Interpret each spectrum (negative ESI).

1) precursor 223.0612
93.0346:173[C6H5O-] 121.0296:264[C7H5O2-] 135.0453:117[C8H7O2- (C3H4O3 lost)] 137.0245:35 149.0244:621[C8H5O3- (C3H6O2 lost)] 152.0116:177[C7H4O4-•] 163.0401:164[C9H7O3- coumarate] 164.0479:367[C9H8O3-•] 165.0192:154[C8H5O4- (C3H6O lost)] 169.0509:69[C8H9O4- (C3H2O lost)] 179.0716:145[C10H11O3- (CO2 lost)] 193.0143:748[C9H5O5- (C2H6 lost)] 208.0378:999[C10H8O5-•] 209.0406:36 223.0612:399[C11H11O5- precursor]
-> [M-H]-, C11H12O5, c1c(C=CC(=O)O)cc(OC)c(O)c1OC, Sinapic acid [level 2]. Class: Phenylpropanoids and polyketides / Cinnamic acids and derivatives. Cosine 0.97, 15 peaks. Collision energy 27.5.

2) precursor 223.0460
55.0188:41[C3H3O-] 57.0345:158[C3H5O-] 59.0138:116[C2H3O2-] 71.0138:150[C3H3O2-] 72.9929:51[C2HO3-] 75.0087:58[C2H3O3-] 78.9591:127 83.0139:98[C4H3O2-] 85.0296:999[C4H5O2-] 87.0087:64[C3H3O3-] 99.0088:32 101.0246:100[C4H5O3-] 111.0089:475[C5H3O3-] 125.0245:44[C6H5O3- (CH6O5 lost)] 129.0195:337[C5H5O4- (C2H6O4 lost)] 147.0302:83[C5H7O5- (C2H4O3 lost)] 205.0354:368[C7H9O7- (H2O lost)] 223.0459:336[C7H11O8- precursor]
-> Likely formula C7H12O8 ([M-H]-, ion C7H11O8-). Confidence 1.00. Collision energy 27.5.
Structure candidates for C7H12O8 [M-H]-, most likely first: 2,3,5-trihydroxy-4-methoxyhexanedioic acid, COC(C(O)C(=O)O)C(O)C(O)C(=O)O (0.40); 2,3,5,6-tetrahydroxyheptanedioic acid, O=C(O)C(O)C(O)CC(O)C(O)C(=O)O (0.05); 2,3,4,5-tetrahydroxy-3-methylhexanedioic acid, CC(O)(C(O)C(=O)O)C(O)C(O)C(=O)O (0.04); 2,3,4,5-tetrahydroxy-2-methylhexanedioic acid, CC(O)(C(=O)O)C(O)C(O)C(O)C(=O)O (0.03); not listed (0.48)

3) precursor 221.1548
59.0139:63[C2H3O2-] 61.9882:9 121.0298:7[C7H5O2-] 149.0966:5[C10H13O- (C4H8O lost)] 162.8390:17 162.9111:8 178.9849:14 184.8762:6 202.8868:10 203.1441:45[C14H19O- (H2O lost)] 221.1547:999[C14H21O2- precursor]
-> Composition C14H21O2-; not identified further. Confidence 1.00. Collision energy 27.5.

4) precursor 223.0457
55.0187:43[C3H3O-] 57.0345:174[C3H5O-] 59.0138:96[C2H3O2-] 71.0139:158[C3H3O2-] 72.9932:79[C2HO3-] 73.0296:34 75.0088:74[C2H3O3-] 83.0140:115[C4H3O2-] 85.0295:999[C4H5O2-] 87.0088:51[C3H3O3-] 101.0244:133[C4H5O3-] 111.0089:448[C5H3O3-] 129.0195:290[C5H5O4- (C2H6O4 lost)] 147.0303:73[C5H7O5- (C2H4O3 lost)] 193.0145:50 205.0354:403[C7H9O7- (H2O lost)] 208.0378:62 223.0451:236[C7H11O8- precursor]
-> Likely formula C7H12O8 ([M-H]-, ion C7H11O8-). Confidence 0.99. Collision energy 27.5.
Structure candidates for C7H12O8 [M-H]-, most likely first: 2,3,5-trihydroxy-4-methoxyhexanedioic acid, COC(C(O)C(=O)O)C(O)C(O)C(=O)O (0.40); 2,3,5,6-tetrahydroxyheptanedioic acid, O=C(O)C(O)C(O)CC(O)C(O)C(=O)O (0.05); 2,3,4,5-tetrahydroxy-3-methylhexanedioic acid, CC(O)(C(O)C(=O)O)C(O)C(O)C(=O)O (0.04); 2,3,4,5-tetrahydroxy-2-methylhexanedioic acid, CC(O)(C(=O)O)C(O)C(O)C(O)C(=O)O (0.03); not listed (0.48)

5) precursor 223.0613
85.0297:74 93.0347:228[C6H5O-] 111.0088:32 121.0297:409[C7H5O2-] 135.0456:148[C8H7O2- (C3H4O3 lost)] 149.0245:724[C8H5O3- (C3H6O2 lost)] 152.0117:208[C7H4O4-•] 163.0402:217[C9H7O3- coumarate] 164.0481:420[C9H8O3-•] 165.0196:159[C8H5O4- (C3H6O lost)] 169.0505:92[C8H9O4- (C3H2O lost)] 179.0716:118[C10H11O3- (CO2 lost)] 193.0142:815[C9H5O5- (C2H6 lost)] 208.0378:999[C10H8O5-•] 209.0412:37 223.0614:430[C11H11O5- precursor]
-> Sinapic acid, C11H12O5, [M-H]-, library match (level 2). SMILES COc1cc(C=CC(=O)O)cc(OC)c1O. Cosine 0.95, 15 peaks. Collision energy 27.5.

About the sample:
Species named by the depositors: Schisandra chinensis
Instrument: Q Exactive
Project: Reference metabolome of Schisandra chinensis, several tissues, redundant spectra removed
